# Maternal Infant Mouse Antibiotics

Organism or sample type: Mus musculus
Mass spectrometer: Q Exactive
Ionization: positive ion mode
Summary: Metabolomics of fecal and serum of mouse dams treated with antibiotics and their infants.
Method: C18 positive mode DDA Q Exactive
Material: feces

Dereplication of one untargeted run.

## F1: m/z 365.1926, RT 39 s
mz=69.034 | height=37
mz=86.097 | height=97 | ion=C5H12N+
mz=122.060 | height=244 | ion=C7H8NO+
mz=126.055 | height=45 | ion=C6H8NO2+
mz=132.102 | height=209 | ion=C6H14NO2+
mz=138.053 | height=81
mz=152.071 | height=62 | ion=C8H10NO2+
mz=154.087 | height=167 | ion=C8H12NO2+
mz=157.134 | height=59 | ion=C8H17N2O+
mz=170.082 | height=88 | ion=C8H12NO3+
mz=188.092 | height=103 | ion=C8H14NO4+
mz=203.139 | height=172 | ion=C9H19N2O3+
mz=210.113 | height=117
mz=235.145 | height=203 | ion=C13H19N2O2+
mz=263.140 | height=49 | ion=C14H19N2O3+
mz=281.150 | height=999 | ion=C14H21N2O4+ (loss of CH8O4)
mz=282.154 | height=205
mz=293.150 | height=45 | ion=C15H21N2O4+ (loss of H8O4)
mz=311.161 | height=181 | ion=C15H23N2O5+ (loss of 3 H2O)
mz=329.171 | height=187 | ion=C15H25N2O6+ (loss of 2 H2O)
mz=330.174 | height=40
mz=347.182 | height=58 | ion=C15H27N2O7+ (loss of H2O)
Likely formula C15H28N2O8 ([M+H]+, ion C15H29N2O8+). Class: Carboxylic acids and derivatives. Estimated probability 0.95.

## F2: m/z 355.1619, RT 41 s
mz=70.066 | height=140 | ion=C4H8N+
mz=84.045 | height=279 | ion=C4H6NO+
mz=116.071 | height=999 | ion=C5H10NO2+
mz=117.074 | height=52
mz=129.066 | height=265 | ion=C5H9N2O2+
mz=195.077 | height=41 | ion=C9H11N2O3+
mz=212.103 | height=69 | ion=C9H14N3O3+
mz=223.072 | height=21
mz=227.103 | height=43 | ion=C10H15N2O4+
mz=240.098 | height=130 | ion=C10H14N3O4+
Likely formula C15H22N4O6 ([M+H]+, ion C15H23N4O6+). Class: Polypeptides. Estimated probability 1.00.
Candidates for C15H22N4O6 [M+H]+, with the chance of each: NC(=O)CCC(NC(=O)C1CCC(=O)N1)C(=O)N1CCCC1C(=O)O (in silico) (0.22) | none of these (0.78)

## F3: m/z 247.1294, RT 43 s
mz=56.050 | height=84 | ion=C3H6N+
mz=69.070 | height=53 | ion=C5H9+
mz=70.029 | height=260 | ion=C3H4NO+
mz=72.081 | height=113 | ion=C4H10N+
mz=74.024 | height=161 | ion=C2H4NO2+
mz=86.097 | height=999 | ion=C5H12N+
mz=87.100 | height=68
mz=88.039 | height=53 | ion=C3H6NO2+
mz=104.053 | height=175
mz=114.092 | height=176 | ion=C6H12NO+
mz=116.071 | height=107 | ion=C5H10NO2+
mz=132.102 | height=320 | ion=C6H14NO2+
mz=142.087 | height=62 | ion=C7H12NO2+
mz=155.118 | height=166 | ion=C8H15N2O+ (loss of C2H4O4)
mz=160.076 | height=46
mz=181.061 | height=100 | ion=C8H9N2O3+ (loss of C2H10O2)
mz=183.113 | height=65 | ion=C9H15N2O2+ (loss of CH2O2 + H2O)
mz=184.097 | height=41 | ion=C9H14NO3+ (loss of CH5NO2)
mz=199.072 | height=41 | ion=C8H11N2O4+ (loss of C2H8O)
mz=201.124 | height=788 | ion=C9H17N2O3+ (loss of CH2O2)
mz=202.127 | height=112
mz=247.130 | height=192 | ion=precursor
Likely formula C10H18N2O5 ([M+H]+, ion C10H19N2O5+). Estimated probability 0.95.
Candidates for C10H18N2O5 [M+H]+, with the chance of each: beta-Aspartylleucine, CC(C)CC(NC(=O)CC(N)C(=O)O)C(=O)O (0.43) | Asp-Ile, CCC(C)C(NC(=O)C(N)CC(=O)O)C(=O)O (0.03) | none of these (0.54)

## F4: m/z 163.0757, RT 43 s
mz=55.055 | height=51 | ion=C4H7+
mz=55.935 | height=35
mz=57.070 | height=104
mz=84.960 | height=55
mz=89.060 | height=100
mz=91.054 | height=31
mz=95.049 | height=85 | ion=C6H7O+ (loss of C4H4O)
mz=105.034 | height=999 | ion=C7H5O+ (loss of C3H6O)
mz=106.037 | height=70
mz=118.086 | height=22
mz=123.044 | height=381 | ion=C7H7O2+ (loss of C3H4)
mz=136.076 | height=30
mz=163.076 | height=316 | ion=precursor
The ion is C10H11O2+. Estimated probability 1.00.
Candidates, with the chance of each: CC(C)C(=O)c1ccc(O)c(O)c1 as [M+H-H2O]+ (0.30) | Allyl benzoate, C=CCOC(=O)c1ccccc1 as [M+H]+ (0.14) | prop-1-en-2-yl benzoate, C=C(C)OC(=O)c1ccccc1 as [M+H]+ (0.06) | none of these (0.50)

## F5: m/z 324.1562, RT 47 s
mz=70.066 | height=968 | ion=C4H8N+
mz=71.069 | height=49
mz=84.045 | height=145 | ion=C4H6NO+
mz=84.081 | height=23
mz=116.071 | height=999 | ion=C5H10NO2+
mz=117.074 | height=73
mz=122.072 | height=53 | ion=C6H8N3+
mz=181.097 | height=436 | ion=C9H13N2O2+
mz=182.101 | height=45
mz=209.092 | height=244 | ion=C10H13N2O3+
mz=210.096 | height=25
mz=215.085 | height=37
mz=227.064 | height=47
mz=279.084 | height=20
Likely formula C15H21N3O5 ([M+H]+, ion C15H22N3O5+). Estimated probability 0.97.
Candidates, with the chance of each: O=C1CCC(C(=O)N2CCCC2C(=O)N2CCCC2C(=O)O)N1 as [M+H]+ (in silico) (0.23) | Glu-Pro-Pro, NC(CCC(=O)O)C(=O)N1CCCC1C(=O)N1CCCC1C(=O)O as [M+H-H2O]+ (0.05) | none of these (0.72)

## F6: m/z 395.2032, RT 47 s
mz=58.066 | height=111 | ion=C3H8N+
mz=69.034 | height=45 | ion=C4H5O+
mz=74.060 | height=124 | ion=C3H8NO+
mz=86.097 | height=158 | ion=C5H12N+
mz=97.029 | height=52 | ion=C5H5O2+
mz=98.060 | height=50 | ion=C5H8NO+
mz=110.060 | height=112 | ion=C6H8NO+
mz=132.102 | height=164 | ion=C6H14NO2+
mz=136.040 | height=136 | ion=C7H6NO2+
mz=140.071 | height=48 | ion=C7H10NO2+
mz=169.134 | height=55 | ion=C9H17N2O+
mz=184.061 | height=74 | ion=C8H10NO4+
mz=210.113 | height=45 | ion=C11H16NO3+
mz=215.139 | height=117 | ion=C10H19N2O3+
mz=233.150 | height=123 | ion=C10H21N2O4+
mz=235.108 | height=45
mz=295.166 | height=61 | ion=C15H23N2O4+
mz=311.161 | height=999 | ion=C15H23N2O5+ (loss of CH8O4)
mz=312.164 | height=208
mz=341.171 | height=154 | ion=C16H25N2O6+ (loss of 3 H2O)
mz=359.182 | height=86 | ion=C16H27N2O7+ (loss of 2 H2O)
mz=377.192 | height=70 | ion=C16H29N2O8+ (loss of H2O)
Likely formula C16H30N2O9 ([M+H]+, ion C16H31N2O9+). Class: Carboxylic acids and derivatives. Estimated probability 0.86.

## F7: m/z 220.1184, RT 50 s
mz=58.066 | height=189
mz=69.070 | height=44 | ion=C5H9+
mz=72.045 | height=119 | ion=C3H6NO+
mz=85.065 | height=66 | ion=C5H9O+
mz=86.097 | height=49 | ion=C5H12N+
mz=90.055 | height=999 | ion=C3H8NO2+
mz=90.977 | height=99
mz=91.054 | height=43
mz=98.024 | height=60 | ion=C4H4NO2+
mz=103.075 | height=95 | ion=C5H11O2+
mz=116.034 | height=175 | ion=C4H6NO3+
mz=119.049 | height=177
mz=124.076 | height=110 | ion=C7H10NO+ (loss of C2H8O4)
mz=135.044 | height=51
mz=136.062 | height=90
mz=142.087 | height=93 | ion=C7H12NO2+ (loss of C2H6O3)
mz=163.039 | height=61
mz=178.123 | height=115
mz=184.097 | height=230 | ion=C9H14NO3+ (loss of 2 H2O)
mz=202.108 | height=358 | ion=C9H16NO4+ (loss of H2O)
mz=203.111 | height=44
mz=220.119 | height=393 | ion=precursor
Level 3: C9H17NO5 | [M+H]+ | pantothenic acid or isomer | CC(C)(CO)C(O)C(=O)NCCC(=O)O. (Organooxygen compounds)

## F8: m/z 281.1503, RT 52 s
mz=60.081 | height=51 | ion=C3H10N+
mz=70.066 | height=55 | ion=C4H8N+
mz=72.081 | height=70 | ion=C4H10N+
mz=84.081 | height=41 | ion=C5H10N+
mz=89.108 | height=49 | ion=C4H13N2+
mz=101.060 | height=44 | ion=C5H9O2+
mz=105.070 | height=31 | ion=C8H9+
mz=116.071 | height=107 | ion=C5H10NO2+
mz=117.074 | height=48
mz=121.029 | height=33 | ion=C7H5O2+
mz=134.060 | height=89 | ion=C8H8NO+
mz=136.076 | height=60 | ion=C8H10NO+
mz=137.079 | height=85
mz=151.084 | height=51
mz=162.056 | height=36 | ion=C9H8NO2+
mz=166.033 | height=31
mz=193.050 | height=37 | ion=C10H9O4+ (loss of C4H12N2)
mz=220.097 | height=63 | ion=C12H14NO3+ (loss of C2H7NO)
mz=235.145 | height=208 | ion=C13H19N2O2+ (loss of CH2O2)
mz=236.148 | height=35
mz=236.175 | height=33
mz=281.150 | height=999 | ion=precursor
Tentative composition C14H21N2O4+. Class: Carboxylic acids and derivatives. Estimated probability 0.61.

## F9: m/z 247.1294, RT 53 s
mz=70.029 | height=363 | ion=C3H4NO+
mz=74.024 | height=174 | ion=C2H4NO2+
mz=86.097 | height=999 | ion=C5H12N+
mz=87.100 | height=61
mz=88.039 | height=46 | ion=C3H6NO2+
mz=132.102 | height=397 | ion=C6H14NO2+
mz=133.105 | height=24
mz=155.118 | height=92 | ion=C8H15N2O+ (loss of C2H4O4)
mz=183.113 | height=21
mz=184.097 | height=32
mz=201.124 | height=707 | ion=C9H17N2O3+ (loss of CH2O2)
mz=202.127 | height=74
mz=229.119 | height=29
mz=247.129 | height=211 | ion=precursor
Likely formula C10H18N2O5 ([M+H]+, ion C10H19N2O5+). Estimated probability 0.99.
Candidates for C10H18N2O5 [M+H]+, with the chance of each: beta-Aspartylleucine, CC(C)CC(NC(=O)CC(N)C(=O)O)C(=O)O (0.43) | Asp-Ile, CCC(C)C(NC(=O)C(N)CC(=O)O)C(=O)O (0.03) | none of these (0.54)

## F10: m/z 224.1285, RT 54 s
mz=58.066 | height=157 | ion=C3H8N+
mz=60.081 | height=84 | ion=C3H10N+
mz=79.055 | height=91 | ion=C6H7+
mz=91.054 | height=52 | ion=C7H7+
mz=93.070 | height=308 | ion=C7H9+
mz=95.049 | height=50 | ion=C6H7O+
mz=119.049 | height=39 | ion=C8H7O+
mz=121.065 | height=344 | ion=C8H9O+
mz=123.044 | height=81 | ion=C7H7O2+
mz=146.060 | height=43 | ion=C9H8NO+ (loss of C3H10O2)
mz=151.039 | height=69 | ion=C8H7O3+ (loss of C4H11N)
mz=155.071 | height=114 | ion=C8H11O3+ (loss of C4H7N)
mz=155.975 | height=47
mz=160.112 | height=68 | ion=C11H14N+ (loss of CH2O2 + H2O)
mz=165.055 | height=372 | ion=C9H9O3+ (loss of C3H9N)
mz=166.058 | height=44
mz=177.957 | height=41
mz=178.123 | height=70 | ion=C11H16NO+ (loss of CH2O2)
mz=180.066 | height=48 | ion=C9H10NO3+ (loss of C3H8)
mz=183.065 | height=146
mz=200.972 | height=44
mz=224.129 | height=999 | ion=precursor
The ion is C12H18NO3+. Estimated probability 1.00.

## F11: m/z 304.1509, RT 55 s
mz=69.070 | height=47 | ion=C5H9+
mz=70.029 | height=190 | ion=C3H4NO+
mz=74.024 | height=50 | ion=C2H4NO2+
mz=75.056 | height=37
mz=84.045 | height=30
mz=86.097 | height=999 | ion=C5H12N+
mz=87.100 | height=64
mz=99.055 | height=48 | ion=C4H7N2O+
mz=100.039 | height=50 | ion=C4H6NO2+
mz=117.066 | height=41 | ion=C4H9N2O2+
mz=127.050 | height=247 | ion=C5H7N2O2+
mz=128.034 | height=34
mz=132.102 | height=545 | ion=C6H14NO2+
mz=133.106 | height=42
mz=143.118 | height=328 | ion=C7H15N2O+
mz=145.061 | height=310 | ion=C5H9N2O3+
mz=172.072 | height=128 | ion=C6H10N3O3+
mz=173.056 | height=210 | ion=C6H9N2O4+
mz=189.124 | height=128 | ion=C8H17N2O3+
mz=240.135 | height=307 | ion=C11H18N3O3+ (loss of CH2O2 + H2O)
mz=241.138 | height=41
mz=304.150 | height=31 | ion=precursor
Likely formula C12H21N3O6 ([M+H]+, ion C12H22N3O6+). Class: Polypeptides. Estimated probability 0.98.
Candidates for C12H21N3O6 [M+H]+, with the chance of each: Asp-Gly-Leu, CC(C)CC(NC(=O)CNC(=O)C(N)CC(=O)O)C(=O)O (0.16) | Asp-Gly-Ile, CCC(C)C(NC(=O)CNC(=O)C(N)CC(=O)O)C(=O)O (0.09) | none of these (0.75)

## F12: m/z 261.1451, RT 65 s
mz=69.070 | height=38
mz=84.045 | height=287 | ion=C4H6NO+
mz=86.097 | height=999 | ion=C5H12N+
mz=87.100 | height=41
mz=102.055 | height=48 | ion=C4H8NO2+
mz=130.050 | height=158 | ion=C5H8NO3+
mz=131.086 | height=23
mz=132.102 | height=558 | ion=C6H14NO2+
mz=133.105 | height=36
mz=170.118 | height=43 | ion=C9H16NO2+ (loss of C2H5NO3)
mz=198.113 | height=124 | ion=C10H16NO3+ (loss of CH5NO2)
mz=244.118 | height=100 | ion=C11H18NO5+ (loss of NH3)
mz=261.145 | height=107 | ion=precursor
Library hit: gamma-Glutamylleucine; C11H20N2O5; [M+H]+; CC(C)CC(NC(=O)CCC(N)C(=O)O)C(=O)O. Isomers are not excluded. (Organic acids and derivatives / Carboxylic acids and derivatives)

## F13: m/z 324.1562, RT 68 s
mz=70.066 | height=981 | ion=C4H8N+
mz=71.069 | height=28
mz=84.045 | height=137 | ion=C4H6NO+
mz=84.081 | height=26
mz=85.029 | height=31
mz=116.071 | height=999 | ion=C5H10NO2+
mz=117.074 | height=63
mz=120.081 | height=57 | ion=C8H10N+
mz=127.039 | height=26
mz=130.065 | height=27
mz=144.081 | height=141 | ion=C10H10N+
mz=145.084 | height=36
mz=159.092 | height=31
mz=167.093 | height=29
mz=177.102 | height=45 | ion=C10H13N2O+
mz=181.097 | height=504 | ion=C9H13N2O2+
mz=182.101 | height=45
mz=185.108 | height=57 | ion=C12H13N2+
mz=195.088 | height=37
mz=209.092 | height=306 | ion=C10H13N2O3+
mz=213.124 | height=41 | ion=C10H17N2O3+
mz=283.038 | height=33
Likely formula C15H21N3O5 ([M+H]+, ion C15H22N3O5+). Estimated probability 0.95.
Candidates, with the chance of each: O=C1CCC(C(=O)N2CCCC2C(=O)N2CCCC2C(=O)O)N1 as [M+H]+ (in silico) (0.23) | Glu-Pro-Pro, NC(CCC(=O)O)C(=O)N1CCCC1C(=O)N1CCCC1C(=O)O as [M+H-H2O]+ (0.05) | none of these (0.72)

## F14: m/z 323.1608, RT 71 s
mz=70.066 | height=873 | ion=C4H8N+
mz=84.045 | height=119 | ion=C4H6NO+
mz=110.071 | height=95
mz=116.071 | height=999 | ion=C5H10NO2+
mz=120.081 | height=55 | ion=C8H10N+
mz=130.065 | height=137 | ion=C9H8N+
mz=144.081 | height=718 | ion=C10H10N+
mz=145.029 | height=49 | ion=C9H5O2+
mz=145.084 | height=106
mz=156.081 | height=67 | ion=C11H10N+
mz=158.097 | height=52 | ion=C11H12N+
mz=159.092 | height=82 | ion=C10H11N2+
mz=167.093 | height=66
mz=177.055 | height=262 | ion=C10H9O3+
mz=181.097 | height=530 | ion=C9H13N2O2+
mz=185.108 | height=352 | ion=C12H13N2+
mz=186.111 | height=51
mz=195.088 | height=195
mz=209.092 | height=346 | ion=C10H13N2O3+
mz=224.118 | height=54
mz=305.150 | height=129 | ion=C16H21N2O4+ (loss of H2O)
mz=323.161 | height=59 | ion=precursor
Tentative composition C16H23N2O5+. Estimated probability 0.69.

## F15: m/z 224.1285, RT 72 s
mz=58.066 | height=132 | ion=C3H8N+
mz=60.081 | height=74 | ion=C3H10N+
mz=79.055 | height=122 | ion=C6H7+
mz=87.044 | height=28 | ion=C4H7O2+
mz=91.054 | height=42 | ion=C7H7+
mz=93.070 | height=354 | ion=C7H9+
mz=94.073 | height=33
mz=101.060 | height=46 | ion=C5H9O2+
mz=105.034 | height=27 | ion=C7H5O+
mz=119.049 | height=36 | ion=C8H7O+
mz=121.065 | height=219 | ion=C8H9O+
mz=137.964 | height=45
mz=149.024 | height=30
mz=155.975 | height=28
mz=161.107 | height=44
mz=165.055 | height=381 | ion=C9H9O3+ (loss of C3H9N)
mz=166.059 | height=54
mz=177.957 | height=28
mz=179.126 | height=30
mz=200.973 | height=42
mz=207.113 | height=202
mz=224.129 | height=999 | ion=precursor
The ion is C12H18NO3+. Estimated probability 1.00.

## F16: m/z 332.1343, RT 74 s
mz=61.029 | height=23
mz=69.034 | height=37
mz=85.029 | height=389 | ion=C4H5O2+
mz=86.097 | height=27
mz=91.039 | height=32
mz=97.029 | height=96 | ion=C5H5O2+
mz=105.034 | height=78 | ion=C7H5O+
mz=109.029 | height=28
mz=127.039 | height=134 | ion=C6H7O3+
mz=135.044 | height=196 | ion=C8H7O2+
mz=145.050 | height=161 | ion=C6H9O4+
mz=149.060 | height=999 | ion=C9H9O2+
mz=150.063 | height=97
mz=163.061 | height=21
Formula C14H18O8 ([M+NH4]+), rings plus double bonds: 6. No structure assigned.

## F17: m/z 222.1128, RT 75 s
mz=56.050 | height=172 | ion=C3H6N+
mz=58.066 | height=574 | ion=C3H8N+
mz=60.081 | height=74 | ion=C3H10N+
mz=61.011 | height=132
mz=79.055 | height=77 | ion=C6H7+
mz=91.054 | height=181 | ion=C7H7+
mz=93.070 | height=269 | ion=C7H9+
mz=101.060 | height=122 | ion=C5H9O2+
mz=104.053 | height=234
mz=119.049 | height=614 | ion=C8H7O+
mz=121.065 | height=200 | ion=C8H9O+
mz=128.071 | height=146 | ion=C6H10NO2+ (loss of C6H6O)
mz=135.044 | height=167 | ion=C8H7O2+ (loss of C4H9NO)
mz=149.024 | height=99 | ion=C8H5O3+ (loss of C4H11N)
mz=150.059 | height=100
mz=163.039 | height=124 | ion=C9H7O3+ (loss of C3H9N)
mz=165.055 | height=272 | ion=C9H9O3+ (loss of C3H7N)
mz=174.076 | height=273
mz=176.074 | height=76
mz=178.123 | height=521 | ion=C11H16NO+ (loss of CO2)
mz=200.973 | height=80
mz=222.113 | height=999 | ion=precursor
The ion is C12H16NO3+. Estimated probability 0.99.
Candidates for C12H16NO3 [M]+, with the chance of each: C[N+](C)(C)CC(=O)c1ccc(C(=O)O)cc1 (in silico) (0.13) | none of these (0.87)

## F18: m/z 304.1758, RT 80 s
mz=60.081 | height=219 | ion=C3H10N+
mz=69.070 | height=94 | ion=C5H9+
mz=85.029 | height=837 | ion=C4H5O2+
mz=86.032 | height=48
mz=86.097 | height=160 | ion=C5H12N+
mz=97.065 | height=106 | ion=C6H9O+
mz=111.117 | height=47 | ion=C8H15+
mz=115.076 | height=145 | ion=C6H11O2+
mz=125.060 | height=761 | ion=C7H9O2+
mz=126.063 | height=72
mz=132.102 | height=55 | ion=C6H14NO2+
mz=143.071 | height=351 | ion=C7H11O3+
mz=144.081 | height=62 | ion=C10H10N+
mz=144.102 | height=45 | ion=C7H14NO2+
mz=146.061 | height=65 | ion=C9H8NO+
mz=156.027 | height=43
mz=161.081 | height=100 | ion=C7H13O4+
mz=174.014 | height=59
mz=176.066 | height=108
mz=227.092 | height=240 | ion=C11H15O5+ (loss of C3H11NO)
mz=245.102 | height=165 | ion=C11H17O6+ (loss of C3H9N)
mz=304.176 | height=999 | ion=precursor
acylcarnitine; CAR 7:1;O2; C14H25NO6; [M+H]+.

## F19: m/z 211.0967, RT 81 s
mz=70.066 | height=21
mz=105.034 | height=508 | ion=C7H5O+
mz=106.037 | height=34
mz=113.021 | height=28
mz=114.103 | height=27
mz=149.060 | height=999 | ion=C9H9O2+ (loss of C2H6O2)
mz=150.063 | height=104
Likely formula C11H14O4 ([M+H]+, ion C11H15O4+). Class: Benzene and substituted derivatives. Estimated probability 0.99.
Candidates for C11H14O4 [M+H]+, with the chance of each: 2-(2-Hydroxyethoxy)ethyl benzoate, O=C(OCCOCCO)c1ccccc1 (0.57) | none of these (0.43)

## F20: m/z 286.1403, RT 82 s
mz=70.066 | height=51 | ion=C4H8N+
mz=84.045 | height=60 | ion=C4H6NO+
mz=86.097 | height=353 | ion=C5H12N+
mz=99.055 | height=28
mz=116.071 | height=85 | ion=C5H10NO2+
mz=127.051 | height=129 | ion=C5H7N2O2+
mz=127.087 | height=31
mz=129.066 | height=41 | ion=C5H9N2O2+
mz=141.066 | height=38
mz=141.103 | height=46 | ion=C7H13N2O+
mz=144.102 | height=45 | ion=C7H14NO2+
mz=153.091 | height=25
mz=162.055 | height=117 | ion=C9H8NO2+
mz=197.092 | height=54 | ion=C9H13N2O3+ (loss of C3H7NO2)
mz=197.129 | height=351 | ion=C10H17N2O2+ (loss of C2H3NO3)
mz=211.108 | height=68 | ion=C10H15N2O3+ (loss of C2H5NO2)
mz=225.124 | height=999 | ion=C11H17N2O3+ (loss of CH3NO2)
mz=226.127 | height=30
mz=240.134 | height=114 | ion=C11H18N3O3+ (loss of CH2O2)
mz=241.138 | height=27
mz=242.012 | height=170
mz=242.150 | height=195 | ion=C11H20N3O3+ (loss of CO2)
Likely formula C12H19N3O5 ([M+H]+, ion C12H20N3O5+). Class: Carboxylic acids and derivatives. Estimated probability 0.84.

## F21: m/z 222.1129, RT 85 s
mz=58.066 | height=523 | ion=C3H8N+
mz=60.081 | height=67 | ion=C3H10N+
mz=79.055 | height=65 | ion=C6H7+
mz=91.055 | height=155 | ion=C7H7+
mz=93.070 | height=238 | ion=C7H9+
mz=101.060 | height=93 | ion=C5H9O2+
mz=105.034 | height=45 | ion=C7H5O+
mz=119.049 | height=631 | ion=C8H7O+
mz=120.053 | height=58
mz=121.065 | height=175 | ion=C8H9O+
mz=135.044 | height=155 | ion=C8H7O2+ (loss of C4H9NO)
mz=136.076 | height=189 | ion=C8H10NO+ (loss of C4H6O2)
mz=149.024 | height=102 | ion=C8H5O3+ (loss of C4H11N)
mz=155.975 | height=78
mz=156.983 | height=38
mz=163.039 | height=126 | ion=C9H7O3+ (loss of C3H9N)
mz=165.055 | height=397 | ion=C9H9O3+ (loss of C3H7N)
mz=178.087 | height=59 | ion=C10H12NO2+ (loss of C2H4O)
mz=178.123 | height=459 | ion=C11H16NO+ (loss of CO2)
mz=179.126 | height=69
mz=200.973 | height=60
mz=222.113 | height=999 | ion=precursor
The ion is C12H16NO3+. Estimated probability 1.00.

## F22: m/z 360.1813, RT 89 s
mz=86.097 | height=27
mz=105.034 | height=372 | ion=C7H5O+
mz=106.037 | height=32
mz=163.076 | height=999 | ion=C10H11O2+
mz=164.079 | height=58
mz=177.055 | height=27
The ion is C20H26NO5+. Class: Benzene and substituted derivatives. Estimated probability 0.92.

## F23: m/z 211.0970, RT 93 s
mz=69.070 | height=24
mz=96.045 | height=121
mz=105.034 | height=630 | ion=C7H5O+
mz=106.037 | height=73
mz=110.060 | height=22
mz=138.055 | height=169
mz=141.102 | height=42
mz=149.060 | height=999 | ion=C9H9O2+ (loss of C2H6O2)
mz=150.063 | height=135
mz=151.076 | height=26
mz=166.050 | height=41
Likely formula C11H14O4 ([M+H]+, ion C11H15O4+). Class: Benzene and substituted derivatives. Estimated probability 0.97.
Candidates for C11H14O4 [M+H]+, with the chance of each: 2-(2-Hydroxyethoxy)ethyl benzoate, O=C(OCCOCCO)c1ccccc1 (0.55) | none of these (0.45)

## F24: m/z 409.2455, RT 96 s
mz=70.066 | height=999 | ion=C4H8N+
mz=84.045 | height=47 | ion=C4H6NO+
mz=86.097 | height=77 | ion=C5H12N+
mz=98.060 | height=396 | ion=C5H8NO+
mz=110.057 | height=38
mz=120.081 | height=54 | ion=C8H10N+
mz=126.055 | height=449 | ion=C6H8NO2+
mz=167.118 | height=78 | ion=C9H15N2O+
mz=169.134 | height=50 | ion=C9H17N2O+
mz=195.113 | height=185 | ion=C10H15N2O2+
mz=215.139 | height=698 | ion=C10H19N2O3+
mz=216.143 | height=74
mz=312.192 | height=438 | ion=C15H26N3O4+ (loss of C5H7NO)
mz=313.196 | height=117
mz=366.036 | height=45
mz=409.245 | height=206 | ion=precursor
Likely formula C20H32N4O5 ([M+H]+, ion C20H33N4O5+). Class: Polypeptides. Estimated probability 1.00.
Candidates for C20H32N4O5 [M+H]+, with the chance of each: CC(C)C(NC(=O)C1CCCN1C(=O)C1CCCN1C(=O)C1CCCN1)C(=O)O (in silico) (0.22) | none of these (0.78)

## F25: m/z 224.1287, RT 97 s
mz=58.066 | height=114 | ion=C3H8N+
mz=60.081 | height=70 | ion=C3H10N+
mz=79.055 | height=101 | ion=C6H7+
mz=90.055 | height=41 | ion=C3H8NO2+
mz=91.054 | height=59 | ion=C7H7+
mz=93.070 | height=365 | ion=C7H9+
mz=94.074 | height=31
mz=105.034 | height=25 | ion=C7H5O+
mz=107.049 | height=56 | ion=C7H7O+
mz=119.049 | height=43 | ion=C8H7O+
mz=121.065 | height=173 | ion=C8H9O+
mz=123.081 | height=25 | ion=C8H11O+
mz=134.097 | height=61 | ion=C9H12N+ (loss of C3H6O3)
mz=137.964 | height=36
mz=151.039 | height=40 | ion=C8H7O3+ (loss of C4H11N)
mz=155.975 | height=65
mz=161.108 | height=74
mz=165.055 | height=395 | ion=C9H9O3+ (loss of C3H9N)
mz=179.126 | height=26
mz=180.102 | height=32 | ion=C10H14NO2+ (loss of C2H4O)
mz=200.973 | height=26
mz=224.129 | height=999 | ion=precursor
The ion is C12H18NO3+. Estimated probability 1.00.
